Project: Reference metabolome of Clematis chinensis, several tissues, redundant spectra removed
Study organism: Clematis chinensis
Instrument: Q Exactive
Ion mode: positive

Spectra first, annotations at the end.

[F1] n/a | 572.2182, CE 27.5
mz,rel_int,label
69.0342,4,
71.0498,15,C4H7O+
81.0340,5,C5H5O+
85.0290,3,
97.0288,5,C5H5O2+
99.0444,100,C5H7O2+
109.0286,4,
115.0391,20,C5H7O3+
117.0547,10,C5H9O3+
127.0389,5,C6H7O3+
133.0496,2,
243.0859,6,C11H15O6+
259.0806,3,
261.0964,6,C11H17O7+
[F2] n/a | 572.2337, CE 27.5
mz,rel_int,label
137.0597,50,C8H9O2+
147.0439,11,C9H7O2+
149.0597,22,C9H9O2+
161.0596,100,C10H9O2+
203.0702,60,C12H11O3+
221.0598,9,C15H9O2+
221.0810,37,C12H13O4+
233.0804,14,C13H13O4+
253.0860,18,C16H13O3+
285.1118,58,C17H17O4+
297.1114,13,C18H17O4+
325.1074,10,
327.1223,73,
345.1329,44,C19H21O6+
[F3] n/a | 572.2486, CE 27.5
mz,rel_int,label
91.0548,20,C7H7+
95.0496,13,C6H7O+
121.0652,19,C8H9O+
131.0492,13,C9H7O+
133.0652,13,C9H9O+
137.0595,100,C8H9O2+
159.0809,18,C11H11O+
161.0600,42,C10H9O2+
175.0749,33,C11H11O2+
187.0754,47,C12H11O2+
199.0760,18,C13H11O2+
279.1010,13,C18H15O3+
309.1128,20,C19H17O4+
327.1214,45,
[F4] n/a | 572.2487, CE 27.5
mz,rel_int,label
91.0548,25,C7H7+
119.0493,19,C8H7O+
131.0494,20,C9H7O+
137.0598,100,C8H9O2+
147.0440,14,C9H7O2+
161.0596,44,C10H9O2+
175.0753,31,C11H11O2+
187.0750,41,C12H11O2+
199.0748,11,C13H11O2+
205.0864,19,C12H13O3+
217.0864,20,C13H13O3+
249.0899,11,
309.1119,17,C19H17O4+
327.1225,43,C19H19O5+
[F5] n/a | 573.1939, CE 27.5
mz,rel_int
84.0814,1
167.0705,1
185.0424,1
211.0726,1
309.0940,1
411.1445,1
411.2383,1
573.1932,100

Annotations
F1 (572.2182): Best ion formula, uncertain: C22H38NO16+.
F2 (572.2337): Likely formula C26H34O13 ([M+NH4]+, ion C26H38NO13+).
F3 (572.2486): Likely formula C30H34O10 ([M+NH4]+, ion C30H38NO10+).
F4 (572.2487): Likely formula C30H34O10 ([M+NH4]+, ion C30H38NO10+).
F5 (573.1939): No annotation.
